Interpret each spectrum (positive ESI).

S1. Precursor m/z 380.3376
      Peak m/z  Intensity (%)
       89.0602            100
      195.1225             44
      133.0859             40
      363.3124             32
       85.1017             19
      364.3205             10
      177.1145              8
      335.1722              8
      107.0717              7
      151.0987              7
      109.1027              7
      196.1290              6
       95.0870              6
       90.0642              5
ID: Ion formula C20H46NO5+; adduct and structure open. This ion alone may not settle the call. RT 334 s.
Peak assignments: 363.3124 = C20H43O5+ (NH3 lost) | 109.1027 = C8H13+ | 107.0717 = C4H11O3+ | 95.0870 = C7H11+ | 85.1017 = C6H13+

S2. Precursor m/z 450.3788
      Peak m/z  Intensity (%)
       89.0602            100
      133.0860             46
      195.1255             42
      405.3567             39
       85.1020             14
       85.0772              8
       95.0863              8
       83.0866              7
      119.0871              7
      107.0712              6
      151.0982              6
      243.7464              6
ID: Ion formula C24H52NO6+; adduct and structure open. RT 361 s.
Peak assignments: 195.1255 = C11H17NO2+• | 151.0982 = C6H15O4+ | 119.0871 = C9H11+ | 107.0712 = C4H11O3+ | 95.0863 = C7H11+ | 85.1020 = C6H13+ | 83.0866 = C6H11+

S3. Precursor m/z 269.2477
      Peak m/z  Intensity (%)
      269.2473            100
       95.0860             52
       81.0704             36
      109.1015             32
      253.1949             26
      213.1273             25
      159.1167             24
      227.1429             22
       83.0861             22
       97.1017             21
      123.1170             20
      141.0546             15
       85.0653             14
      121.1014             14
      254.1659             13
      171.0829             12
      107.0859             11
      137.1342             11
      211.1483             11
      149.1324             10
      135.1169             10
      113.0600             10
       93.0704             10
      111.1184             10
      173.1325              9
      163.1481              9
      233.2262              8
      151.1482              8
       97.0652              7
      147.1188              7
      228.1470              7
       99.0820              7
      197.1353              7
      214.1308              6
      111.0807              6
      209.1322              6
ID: Ion formula C17H33O2+; adduct and structure open. RT 332 s.
Peak assignments: 269.2473 = C17H33O2+ precursor | 151.1482 = C11H19+ (C6H14O2 lost) | 135.1169 = C10H15+ (C7H18O2 lost) | 123.1170 = C9H15+ (C8H18O2 lost) | 121.1014 = C9H13+ (C8H20O2 lost) | 113.0600 = C6H9O2+ (C11H24 lost) | 111.0807 = C7H11O+ (C10H22O lost) | 109.1015 = C8H13+ (C9H20O2 lost) | 107.0859 = C8H11+ (C9H22O2 lost) | 97.1017 = C7H13+ (C10H20O2 lost) | 97.0652 = C6H9O+ (C11H24O lost) | 95.0860 = C7H11+ (C10H22O2 lost) | 93.0704 = C7H9+ (C10H24O2 lost) | 85.0653 = C5H9O+ (C12H24O lost) | 83.0861 = C6H11+ (C11H22O2 lost) | 81.0704 = C6H9+ (C11H24O2 lost)

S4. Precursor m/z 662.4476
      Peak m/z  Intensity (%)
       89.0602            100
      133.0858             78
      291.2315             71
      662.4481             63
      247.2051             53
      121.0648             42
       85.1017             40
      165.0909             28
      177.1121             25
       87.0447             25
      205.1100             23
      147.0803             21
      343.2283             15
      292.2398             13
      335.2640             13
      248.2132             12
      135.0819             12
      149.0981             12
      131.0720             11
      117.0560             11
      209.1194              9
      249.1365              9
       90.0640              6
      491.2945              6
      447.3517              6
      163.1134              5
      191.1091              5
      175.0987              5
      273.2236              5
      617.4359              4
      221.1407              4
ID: Ion formula C34H64NO11+; adduct and structure open. RT 335 s.
Peak assignments: 662.4481 = C34H64NO11+ precursor | 343.2283 = C22H31O3+ | 335.2640 = C24H33N+• | 292.2398 = C19H32O2+• | 273.2236 = C19H29O+ | 205.1100 = C12H15NO2+• | 177.1121 = C8H17O4+ | 165.0909 = C10H13O2+ | 163.1134 = C11H15O+ | 147.0803 = C10H11O+ | 135.0819 = C9H11O+ | 133.0858 = C6H13O3+ | 121.0648 = C8H9O+ | 117.0560 = C5H9O3+ | 89.0602 = C4H9O2+ | 87.0447 = C4H7O2+ | 85.1017 = C6H13+

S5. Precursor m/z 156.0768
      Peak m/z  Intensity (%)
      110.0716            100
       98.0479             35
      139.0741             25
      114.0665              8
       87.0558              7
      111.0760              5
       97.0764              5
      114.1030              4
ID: C6H10N3O2+; most likely C6H9N3O2 as [M+H]+. No structure assigned. RT 379 s.
Peak assignments: 139.0741 = C6H9N3O+• | 114.0665 = C4H8N3O+ (C2H2O lost) | 110.0716 = C5H8N3+ (CH2O2 lost) | 97.0764 = C5H9N2+ (CHNO2 lost) | 87.0558 = C3H7N2O+ (C3H3NO lost)

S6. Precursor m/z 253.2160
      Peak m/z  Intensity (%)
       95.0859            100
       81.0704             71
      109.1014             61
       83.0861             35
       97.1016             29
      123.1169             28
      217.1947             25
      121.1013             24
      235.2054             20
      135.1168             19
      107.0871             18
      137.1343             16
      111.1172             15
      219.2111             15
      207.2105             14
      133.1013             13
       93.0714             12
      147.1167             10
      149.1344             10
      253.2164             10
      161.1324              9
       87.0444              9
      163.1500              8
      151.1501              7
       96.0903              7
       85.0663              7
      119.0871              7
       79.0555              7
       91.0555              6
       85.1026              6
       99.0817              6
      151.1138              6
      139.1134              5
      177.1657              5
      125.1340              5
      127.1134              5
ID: Ion formula C16H29O2+; adduct and structure open. Likely class: Fatty Acyls. RT 323 s.
Peak assignments: 253.2164 = C16H29O2+ precursor | 139.1134 = C9H15O+ (C7H14O lost) | 135.1168 = C10H15+ (C6H14O2 lost) | 133.1013 = C10H13+ (C6H16O2 lost) | 125.1340 = C9H17+ (C7H12O2 lost) | 123.1169 = C9H15+ (C7H14O2 lost) | 121.1013 = C9H13+ (C7H16O2 lost) | 119.0871 = C9H11+ (C7H18O2 lost) | 111.1172 = C8H15+ (C8H14O2 lost) | 109.1014 = C8H13+ (C8H16O2 lost) | 99.0817 = C6H11O+ (C10H18O lost) | 97.1016 = C7H13+ (C9H16O2 lost) | 95.0859 = C7H11+ (C9H18O2 lost) | 91.0555 = C7H7+ (C9H22O2 lost) | 87.0444 = C4H7O2+ (C12H22 lost) | 85.1026 = C6H13+ (C10H16O2 lost) | 83.0861 = C6H11+ (C10H18O2 lost) | 81.0704 = C6H9+ (C10H20O2 lost) | 79.0555 = C6H7+ (C10H22O2 lost)

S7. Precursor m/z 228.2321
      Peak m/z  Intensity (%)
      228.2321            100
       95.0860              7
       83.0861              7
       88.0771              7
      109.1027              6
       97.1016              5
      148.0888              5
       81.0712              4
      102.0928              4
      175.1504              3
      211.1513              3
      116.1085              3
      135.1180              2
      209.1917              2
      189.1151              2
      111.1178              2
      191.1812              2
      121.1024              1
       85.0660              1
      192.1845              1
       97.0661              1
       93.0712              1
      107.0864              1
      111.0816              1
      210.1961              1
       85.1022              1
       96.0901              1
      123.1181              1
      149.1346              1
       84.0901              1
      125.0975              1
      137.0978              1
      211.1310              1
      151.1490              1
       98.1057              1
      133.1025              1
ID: Ion formula C14H30NO+; adduct and structure open. RT 327 s.
Peak assignments: 228.2321 = C14H30NO+ precursor | 151.1490 = C11H19+ (C3H11NO lost) | 125.0975 = C8H13O+ (C6H17N lost) | 123.1181 = C9H15+ (C5H15NO lost) | 121.1024 = C9H13+ (C5H17NO lost) | 116.1085 = C6H14NO+ (C8H16 lost) | 111.1178 = C8H15+ (C6H15NO lost) | 111.0816 = C7H11O+ (C7H19N lost) | 107.0864 = C8H11+ (C6H19NO lost) | 102.0928 = C5H12NO+ (C9H18 lost) | 97.1016 = C7H13+ (C7H17NO lost) | 97.0661 = C6H9O+ (C8H21N lost) | 95.0860 = C7H11+ (C7H19NO lost) | 93.0712 = C7H9+ (C7H21NO lost) | 88.0771 = C4H10NO+ (C10H20 lost) | 85.1022 = C6H13+ (C8H17NO lost) | 85.0660 = C5H9O+ (C9H21N lost) | 83.0861 = C6H11+ (C8H19NO lost) | 81.0712 = C6H9+ (C8H21NO lost)

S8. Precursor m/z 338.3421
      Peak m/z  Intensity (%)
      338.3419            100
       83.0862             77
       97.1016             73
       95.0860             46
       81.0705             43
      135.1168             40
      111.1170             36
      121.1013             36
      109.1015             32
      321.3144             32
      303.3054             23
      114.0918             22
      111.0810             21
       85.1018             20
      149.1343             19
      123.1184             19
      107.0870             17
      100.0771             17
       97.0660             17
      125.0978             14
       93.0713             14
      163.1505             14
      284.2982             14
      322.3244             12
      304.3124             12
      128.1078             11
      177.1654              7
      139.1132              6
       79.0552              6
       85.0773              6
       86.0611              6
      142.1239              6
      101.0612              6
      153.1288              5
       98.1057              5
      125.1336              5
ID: Ion formula C22H44NO+; adduct and structure open. RT 373 s.
Peak assignments: 338.3419 = C22H44NO+ precursor | 303.3054 = C22H39+ (H2O + NH3 lost) | 177.1654 = C13H21+ (C9H23NO lost) | 153.1288 = C10H17O+ (C12H27N lost) | 142.1239 = C8H16NO+ (C14H28 lost) | 139.1132 = C9H15O+ (C13H29N lost) | 135.1168 = C10H15+ | 128.1078 = C7H14NO+ | 125.1336 = C9H17+ | 123.1184 = C9H15+ | 121.1013 = C9H13+ | 114.0918 = C6H12NO+ | 111.1170 = C8H15+ | 111.0810 = C7H11O+ | 109.1015 = C8H13+ | 107.0870 = C8H11+ | 100.0771 = C5H10NO+ | 97.1016 = C7H13+ | 97.0660 = C6H9O+ | 95.0860 = C7H11+ | 93.0713 = C7H9+ | 86.0611 = C4H8NO+ | 85.1018 = C6H13+ | 83.0862 = C6H11+ | 81.0705 = C6H9+ | 79.0552 = C6H7+

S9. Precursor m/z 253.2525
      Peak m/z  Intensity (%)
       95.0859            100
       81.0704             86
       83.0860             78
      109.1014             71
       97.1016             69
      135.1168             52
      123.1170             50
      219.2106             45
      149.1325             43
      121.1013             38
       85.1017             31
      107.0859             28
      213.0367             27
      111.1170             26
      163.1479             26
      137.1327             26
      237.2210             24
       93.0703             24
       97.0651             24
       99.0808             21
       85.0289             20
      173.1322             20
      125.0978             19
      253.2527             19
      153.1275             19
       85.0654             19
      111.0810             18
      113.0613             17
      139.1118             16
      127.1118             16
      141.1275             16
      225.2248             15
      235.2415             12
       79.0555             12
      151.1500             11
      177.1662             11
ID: Ion formula C17H33O+; adduct and structure open. RT 331 s.
Peak assignments: 253.2527 = C17H33O+ precursor | 153.1275 = C10H17O+ (C7H16 lost) | 141.1275 = C9H17O+ (C8H16 lost) | 139.1118 = C9H15O+ (C8H18 lost) | 137.1327 = C10H17+ (C7H16O lost) | 135.1168 = C10H15+ (C7H18O lost) | 127.1118 = C8H15O+ (C9H18 lost) | 123.1170 = C9H15+ (C8H18O lost) | 121.1013 = C9H13+ (C8H20O lost) | 111.1170 = C8H15+ (C9H18O lost) | 111.0810 = C7H11O+ (C10H22 lost) | 109.1014 = C8H13+ (C9H20O lost) | 107.0859 = C8H11+ (C9H22O lost) | 99.0808 = C6H11O+ (C11H22 lost) | 97.1016 = C7H13+ (C10H20O lost) | 97.0651 = C6H9O+ (C11H24 lost) | 95.0859 = C7H11+ (C10H22O lost) | 93.0703 = C7H9+ (C10H24O lost) | 85.1017 = C6H13+ (C11H20O lost) | 85.0654 = C5H9O+ (C12H24 lost) | 83.0860 = C6H11+ (C11H22O lost) | 81.0704 = C6H9+ (C11H24O lost) | 79.0555 = C6H7+ (C11H26O lost)

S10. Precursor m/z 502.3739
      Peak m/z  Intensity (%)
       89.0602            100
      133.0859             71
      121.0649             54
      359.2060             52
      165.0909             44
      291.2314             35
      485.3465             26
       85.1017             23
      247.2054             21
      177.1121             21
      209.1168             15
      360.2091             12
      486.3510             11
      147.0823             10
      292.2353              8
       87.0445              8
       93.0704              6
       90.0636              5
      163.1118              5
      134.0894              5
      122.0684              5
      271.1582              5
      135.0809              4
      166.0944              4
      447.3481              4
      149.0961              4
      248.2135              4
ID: Ion formula C27H52NO7+; adduct and structure open. This ion alone may not settle the call. RT 328 s.
Peak assignments: 165.0909 = C10H13O2+ | 163.1118 = C11H15O+ | 149.0961 = C10H13O+ | 135.0809 = C9H11O+ | 121.0649 = C8H9O+ | 93.0704 = C7H9+ | 87.0445 = C4H7O2+ | 85.1017 = C6H13+

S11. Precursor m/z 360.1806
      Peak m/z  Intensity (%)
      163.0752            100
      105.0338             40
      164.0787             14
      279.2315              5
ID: Ion formula C20H26NO5+; adduct and structure open. This ion alone may not settle the call. RT 321 s.
Peak assignments: 163.0752 = C10H11O2+ (C10H15NO3 lost) | 105.0338 = C7H5O+

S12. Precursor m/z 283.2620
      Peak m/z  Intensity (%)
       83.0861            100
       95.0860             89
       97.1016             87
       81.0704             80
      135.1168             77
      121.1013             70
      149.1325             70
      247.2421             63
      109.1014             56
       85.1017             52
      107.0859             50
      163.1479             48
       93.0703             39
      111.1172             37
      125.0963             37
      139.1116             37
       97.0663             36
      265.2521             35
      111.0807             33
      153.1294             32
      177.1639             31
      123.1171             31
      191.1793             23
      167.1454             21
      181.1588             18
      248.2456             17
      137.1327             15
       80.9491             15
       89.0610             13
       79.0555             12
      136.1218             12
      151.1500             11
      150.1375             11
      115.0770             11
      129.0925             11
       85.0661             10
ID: Ion formula C18H35O2+; adduct and structure open. RT 325 s.
Peak assignments: 247.2421 = C18H31+ (2 H2O lost) | 181.1588 = C12H21O+ (C6H14O lost) | 149.1325 = C11H17+ (C7H18O2 lost) | 139.1116 = C9H15O+ (C9H20O lost) | 137.1327 = C10H17+ (C8H18O2 lost) | 135.1168 = C10H15+ (C8H20O2 lost) | 129.0925 = C7H13O2+ (C11H22 lost) | 125.0963 = C8H13O+ (C10H22O lost) | 123.1171 = C9H15+ (C9H20O2 lost) | 121.1013 = C9H13+ (C9H22O2 lost) | 111.1172 = C8H15+ (C10H20O2 lost) | 111.0807 = C7H11O+ (C11H24O lost) | 109.1014 = C8H13+ (C10H22O2 lost) | 107.0859 = C8H11+ (C10H24O2 lost) | 97.1016 = C7H13+ (C11H22O2 lost) | 95.0860 = C7H11+ (C11H24O2 lost) | 93.0703 = C7H9+ (C11H26O2 lost) | 85.1017 = C6H13+ (C12H22O2 lost) | 85.0661 = C5H9O+ (C13H26O lost) | 83.0861 = C6H11+ | 81.0704 = C6H9+ | 79.0555 = C6H7+

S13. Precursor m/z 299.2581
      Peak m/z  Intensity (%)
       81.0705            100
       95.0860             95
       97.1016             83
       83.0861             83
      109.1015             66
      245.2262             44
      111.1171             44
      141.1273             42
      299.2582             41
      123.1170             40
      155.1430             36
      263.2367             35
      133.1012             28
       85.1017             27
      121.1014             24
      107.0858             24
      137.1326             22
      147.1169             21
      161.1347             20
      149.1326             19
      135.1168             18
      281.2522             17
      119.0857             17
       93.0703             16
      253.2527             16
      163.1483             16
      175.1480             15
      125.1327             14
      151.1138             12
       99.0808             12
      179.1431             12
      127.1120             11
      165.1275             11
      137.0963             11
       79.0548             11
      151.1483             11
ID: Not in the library, but it fragments like FA 18:2 offset by +18.0106 = +H2O. That gives C18H35O3+. Suggests water added: a hydrated form, or a less dehydrated ion of the same compound. Treat the relationship as a lead only. RT 333 s.
Peak assignments: 299.2582 = C18H35O3+ precursor | 163.1483 = C12H19+ (C6H16O3 lost) | 155.1430 = C10H19O+ (C8H16O2 lost) | 151.1483 = C11H19+ (C7H16O3 lost) | 149.1326 = C11H17+ (C7H18O3 lost) | 147.1169 = C11H15+ (C7H20O3 lost) | 141.1273 = C9H17O+ (C9H18O2 lost) | 137.1326 = C10H17+ (C8H18O3 lost) | 137.0963 = C9H13O+ (C9H22O2 lost) | 135.1168 = C10H15+ (C8H20O3 lost) | 133.1012 = C10H13+ (C8H22O3 lost) | 127.1120 = C8H15O+ (C10H20O2 lost) | 125.1327 = C9H17+ (C9H18O3 lost) | 123.1170 = C9H15+ (C9H20O3 lost) | 121.1014 = C9H13+ (C9H22O3 lost) | 119.0857 = C9H11+ (C9H24O3 lost) | 111.1171 = C8H15+ (C10H20O3 lost) | 109.1015 = C8H13+ (C10H22O3 lost) | 107.0858 = C8H11+ (C10H24O3 lost) | 99.0808 = C6H11O+ | 97.1016 = C7H13+ | 95.0860 = C7H11+ | 93.0703 = C7H9+ | 85.1017 = C6H13+ | 83.0861 = C6H11+ | 81.0705 = C6H9+

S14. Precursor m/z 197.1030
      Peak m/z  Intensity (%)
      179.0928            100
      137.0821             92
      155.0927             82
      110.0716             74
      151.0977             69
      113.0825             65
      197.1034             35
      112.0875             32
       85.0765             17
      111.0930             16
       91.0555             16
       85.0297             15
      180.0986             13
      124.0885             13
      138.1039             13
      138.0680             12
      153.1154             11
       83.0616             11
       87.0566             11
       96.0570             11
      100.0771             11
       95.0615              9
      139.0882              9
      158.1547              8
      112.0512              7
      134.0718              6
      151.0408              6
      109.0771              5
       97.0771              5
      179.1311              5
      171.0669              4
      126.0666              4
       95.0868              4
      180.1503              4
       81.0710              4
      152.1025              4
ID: C8H13N4O2+; most likely C8H12N4O2 as [M+H]+. No structure assigned. RT 419 s.
Peak assignments: 197.1034 = C8H13N4O2+ precursor | 179.0928 = C8H11N4O+ (H2O lost) | 155.0927 = C6H11N4O+ (C2H2O lost) | 151.0977 = C7H11N4+ (CH2O2 lost) | 138.1039 = C7H12N3+ (CHNO2 lost) | 137.0821 = C6H9N4+ (C2H4O2 lost) | 134.0718 = C7H8N3+ (CH5NO2 lost) | 126.0666 = C5H8N3O+ (C3H5NO lost) | 113.0825 = C4H9N4+ (C4H4O2 lost) | 112.0875 = C5H10N3+ (C3H3NO2 lost) | 112.0512 = C4H6N3O+ (C4H7NO lost) | 111.0930 = C6H11N2+ (C2H2N2O2 lost) | 110.0716 = C5H8N3+ (C3H5NO2 lost) | 109.0771 = C6H9N2+ (C2H4N2O2 lost) | 100.0771 = C5H10NO+ (C3H3N3O lost) | 97.0771 = C5H9N2+ (C3H4N2O2 lost) | 96.0570 = C4H6N3+ (C4H7NO2 lost) | 95.0615 = C5H7N2+ (C3H6N2O2 lost) | 87.0566 = C3H7N2O+ (C5H6N2O lost) | 85.0765 = C4H9N2+ (C4H4N2O2 lost) | 85.0297 = C4H5O2+ (C4H8N4 lost) | 83.0616 = C4H7N2+ (C4H6N2O2 lost) | 81.0710 = C6H9+ (C2H4N4O2 lost)

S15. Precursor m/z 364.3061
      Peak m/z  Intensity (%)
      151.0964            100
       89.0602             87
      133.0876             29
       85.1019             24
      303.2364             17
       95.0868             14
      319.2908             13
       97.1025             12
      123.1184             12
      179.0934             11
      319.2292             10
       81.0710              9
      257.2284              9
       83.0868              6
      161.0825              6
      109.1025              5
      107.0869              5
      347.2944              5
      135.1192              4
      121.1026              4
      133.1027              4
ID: Ion formula C19H42NO5+; adduct and structure open. This ion alone may not settle the call. RT 345 s.
Peak assignments: 161.0825 = C7H13O4+ | 151.0964 = C6H15O4+ | 133.1027 = C10H13+ | 123.1184 = C9H15+ | 121.1026 = C9H13+ | 109.1025 = C8H13+ | 107.0869 = C8H11+ | 97.1025 = C7H13+ | 95.0868 = C7H11+ | 85.1019 = C6H13+ | 83.0868 = C6H11+ | 81.0710 = C6H9+

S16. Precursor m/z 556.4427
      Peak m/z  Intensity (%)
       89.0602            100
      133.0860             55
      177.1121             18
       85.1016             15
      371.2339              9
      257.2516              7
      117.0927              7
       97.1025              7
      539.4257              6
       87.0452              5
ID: C28H62NO9+; most likely C28H58O9 as [M+NH4]+. No structure assigned. Likely class: Organooxygen compounds. RT 331 s.
Peak assignments: 177.1121 = C8H17O4+ | 133.0860 = C6H13O3+ | 97.1025 = C7H13+ | 89.0602 = C4H9O2+ | 87.0452 = C4H7O2+ | 85.1016 = C6H13+
Chance of each structure for C28H58O9 [M+NH4]+: 0.55 Octaethylene glycol monododecyl ether, CCCCCCCCCCCCOCCOCCOCCOCCOCCOCCOCCOCCO | 0.45 not listed

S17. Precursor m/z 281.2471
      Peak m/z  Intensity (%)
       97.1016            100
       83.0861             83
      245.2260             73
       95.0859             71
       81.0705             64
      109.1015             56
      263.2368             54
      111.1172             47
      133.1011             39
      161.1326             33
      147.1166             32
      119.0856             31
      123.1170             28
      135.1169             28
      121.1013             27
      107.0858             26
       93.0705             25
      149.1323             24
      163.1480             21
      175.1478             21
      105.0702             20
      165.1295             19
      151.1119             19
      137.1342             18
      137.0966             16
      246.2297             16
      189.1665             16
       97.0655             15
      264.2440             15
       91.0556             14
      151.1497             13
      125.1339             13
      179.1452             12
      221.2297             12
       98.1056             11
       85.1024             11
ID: Ion formula C18H33O2+; adduct and structure open. RT 321 s.
Peak assignments: 263.2368 = C18H31O+ (H2O lost) | 163.1480 = C12H19+ (C6H14O2 lost) | 151.1497 = C11H19+ (C7H14O2 lost) | 151.1119 = C10H15O+ (C8H18O lost) | 149.1323 = C11H17+ (C7H16O2 lost) | 147.1166 = C11H15+ (C7H18O2 lost) | 137.0966 = C9H13O+ (C9H20O lost) | 135.1169 = C10H15+ (C8H18O2 lost) | 133.1011 = C10H13+ (C8H20O2 lost) | 125.1339 = C9H17+ (C9H16O2 lost) | 123.1170 = C9H15+ (C9H18O2 lost) | 121.1013 = C9H13+ (C9H20O2 lost) | 119.0856 = C9H11+ (C9H22O2 lost) | 111.1172 = C8H15+ (C10H18O2 lost) | 109.1015 = C8H13+ (C10H20O2 lost) | 107.0858 = C8H11+ (C10H22O2 lost) | 105.0702 = C8H9+ (C10H24O2 lost) | 97.1016 = C7H13+ (C11H20O2 lost) | 97.0655 = C6H9O+ (C12H24O lost) | 95.0859 = C7H11+ (C11H22O2 lost) | 93.0705 = C7H9+ (C11H24O2 lost) | 91.0556 = C7H7+ (C11H26O2 lost) | 85.1024 = C6H13+ (C12H20O2 lost) | 83.0861 = C6H11+ (C12H22O2 lost) | 81.0705 = C6H9+

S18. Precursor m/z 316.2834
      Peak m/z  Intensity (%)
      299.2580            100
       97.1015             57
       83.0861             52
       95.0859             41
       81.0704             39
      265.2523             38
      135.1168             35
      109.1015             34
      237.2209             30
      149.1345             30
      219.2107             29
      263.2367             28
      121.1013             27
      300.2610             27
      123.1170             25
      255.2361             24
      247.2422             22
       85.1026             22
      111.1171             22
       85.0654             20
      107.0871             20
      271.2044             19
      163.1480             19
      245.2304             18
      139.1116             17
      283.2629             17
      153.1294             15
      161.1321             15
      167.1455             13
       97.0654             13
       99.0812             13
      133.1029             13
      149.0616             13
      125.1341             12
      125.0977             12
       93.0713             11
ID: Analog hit: Heptadecanoyl Ethanolamide | CCCCCCCCCCCCCCCCC(=O)NCCO | [M+H]+ | delta +1.9793 | +O -CH2. Ion C18H38NO3+, neutral C18H37NO3. The scaffold is a hypothesis. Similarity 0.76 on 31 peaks. RT 330 s.
Peak assignments: 299.2580 = C18H35O3+ (NH3 lost) | 219.2107 = C16H27+ (C2H11NO3 lost) | 163.1480 = C12H19+ (C6H19NO3 lost) | 139.1116 = C9H15O+ (C9H23NO2 lost) | 135.1168 = C10H15+ (C8H23NO3 lost) | 123.1170 = C9H15+ (C9H23NO3 lost) | 121.1013 = C9H13+ (C9H25NO3 lost) | 111.1171 = C8H15+ | 109.1015 = C8H13+ | 99.0812 = C6H11O+ | 97.1015 = C7H13+ | 97.0654 = C6H9O+ | 95.0859 = C7H11+ | 93.0713 = C7H9+ | 85.1026 = C6H13+ | 85.0654 = C5H9O+ | 83.0861 = C6H11+ | 81.0704 = C6H9+

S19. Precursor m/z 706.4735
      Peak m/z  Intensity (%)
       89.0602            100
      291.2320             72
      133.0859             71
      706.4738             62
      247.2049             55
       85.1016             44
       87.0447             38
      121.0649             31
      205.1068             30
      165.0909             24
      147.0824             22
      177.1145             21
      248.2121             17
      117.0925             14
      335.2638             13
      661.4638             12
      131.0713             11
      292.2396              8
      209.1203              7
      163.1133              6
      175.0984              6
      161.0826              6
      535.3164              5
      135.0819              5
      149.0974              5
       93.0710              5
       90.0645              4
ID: C36H68NO12+; most likely C36H64O12 as [M+NH4]+. No structure assigned. RT 334 s.
Peak assignments: 706.4738 = C36H68NO12+ precursor | 535.3164 = C26H47O11+ (C10H21NO lost) | 335.2638 = C24H33N+• | 291.2320 = C19H31O2+ | 165.0909 = C10H13O2+ | 163.1133 = C11H15O+ | 161.0826 = C7H13O4+ | 149.0974 = C10H13O+ | 135.0819 = C9H11O+ | 133.0859 = C6H13O3+ | 131.0713 = C6H11O3+ | 121.0649 = C8H9O+ | 117.0925 = C6H13O2+ | 93.0710 = C7H9+ | 89.0602 = C4H9O2+ | 87.0447 = C4H7O2+ | 85.1016 = C6H13+
Chance of each structure for C36H64O12 [M+NH4]+: 0.25 CCCCCCCCCc1ccc(OCCOCCOCCOCCOCCOCCOCCOCCOCCOCCC(=O)O)cc1 | 0.04 CCCCCCCCCc1ccc(OCCOCCOCCOCCOCCOCCOCCOCCOCCOCC(=O)OC)cc1 | 0.71 not listed

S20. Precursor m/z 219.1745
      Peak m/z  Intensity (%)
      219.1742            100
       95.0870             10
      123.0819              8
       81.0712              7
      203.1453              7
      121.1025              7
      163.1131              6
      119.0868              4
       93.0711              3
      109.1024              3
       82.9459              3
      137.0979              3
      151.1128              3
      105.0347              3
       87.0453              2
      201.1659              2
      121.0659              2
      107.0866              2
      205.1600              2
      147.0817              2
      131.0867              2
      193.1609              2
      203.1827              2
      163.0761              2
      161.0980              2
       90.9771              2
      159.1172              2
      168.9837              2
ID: Ion formula C15H23O+; adduct and structure open. RT 323 s.
Peak assignments: 219.1742 = C15H23O+ precursor | 205.1600 = C14H21O+ (CH2 lost) | 163.1131 = C11H15O+ (C4H8 lost) | 159.1172 = C12H15+ (C3H8O lost) | 151.1128 = C10H15O+ (C5H8 lost) | 147.0817 = C10H11O+ (C5H12 lost) | 131.0867 = C10H11+ (C5H12O lost) | 123.0819 = C8H11O+ (C7H12 lost) | 121.1025 = C9H13+ (C6H10O lost) | 121.0659 = C8H9O+ (C7H14 lost) | 119.0868 = C9H11+ (C6H12O lost) | 109.1024 = C8H13+ (C7H10O lost) | 107.0866 = C8H11+ (C7H12O lost) | 105.0347 = C7H5O+ (C8H18 lost) | 95.0870 = C7H11+ (C8H12O lost) | 93.0711 = C7H9+ (C8H14O lost) | 81.0712 = C6H9+ (C9H14O lost)
Chance of each structure for C15H22O [M+H]+: 0.07 alpha-Vetivone, CC(C)=C1CCC2=CC(=O)CC(C)C2(C)C1 | 0.04 alpha-Cyperone, C=C(C)C1CCC2(C)CCC(=O)C(C)=C2C1 | 0.89 not listed

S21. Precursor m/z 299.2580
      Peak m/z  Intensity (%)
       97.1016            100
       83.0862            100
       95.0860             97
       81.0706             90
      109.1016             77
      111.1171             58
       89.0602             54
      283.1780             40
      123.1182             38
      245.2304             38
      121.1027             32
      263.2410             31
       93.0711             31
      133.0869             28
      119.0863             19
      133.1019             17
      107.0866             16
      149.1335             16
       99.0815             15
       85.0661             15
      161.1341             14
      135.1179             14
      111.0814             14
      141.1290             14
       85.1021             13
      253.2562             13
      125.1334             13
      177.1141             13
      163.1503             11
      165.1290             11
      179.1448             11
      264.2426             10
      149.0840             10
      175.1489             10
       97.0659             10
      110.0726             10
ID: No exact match. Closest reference: FA 18:2 ([M+H]+ 281.2475), shifted by +18.0106 (+H2O). Ion formula C18H35O3+. Treat the relationship as a lead only. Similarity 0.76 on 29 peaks. RT 363 s.
Peak assignments: 161.1341 = C12H17+ (C6H18O3 lost) | 149.1335 = C11H17+ (C7H18O3 lost) | 141.1290 = C9H17O+ (C9H18O2 lost) | 135.1179 = C10H15+ (C8H20O3 lost) | 133.1019 = C10H13+ (C8H22O3 lost) | 125.1334 = C9H17+ (C9H18O3 lost) | 123.1182 = C9H15+ (C9H20O3 lost) | 121.1027 = C9H13+ (C9H22O3 lost) | 119.0863 = C9H11+ (C9H24O3 lost) | 111.1171 = C8H15+ (C10H20O3 lost) | 111.0814 = C7H11O+ (C11H24O2 lost) | 109.1016 = C8H13+ (C10H22O3 lost) | 107.0866 = C8H11+ (C10H24O3 lost) | 99.0815 = C6H11O+ | 97.1016 = C7H13+ | 95.0860 = C7H11+ | 93.0711 = C7H9+ | 85.1021 = C6H13+ | 83.0862 = C6H11+ | 81.0706 = C6H9+

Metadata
Source given for the study: environmental samples
MS platform: Q-Exactive
Preparation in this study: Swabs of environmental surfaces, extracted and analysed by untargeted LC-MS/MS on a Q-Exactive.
Material: environmental swab
Setting: human habitat
Study: MS Human Habitat Group 2
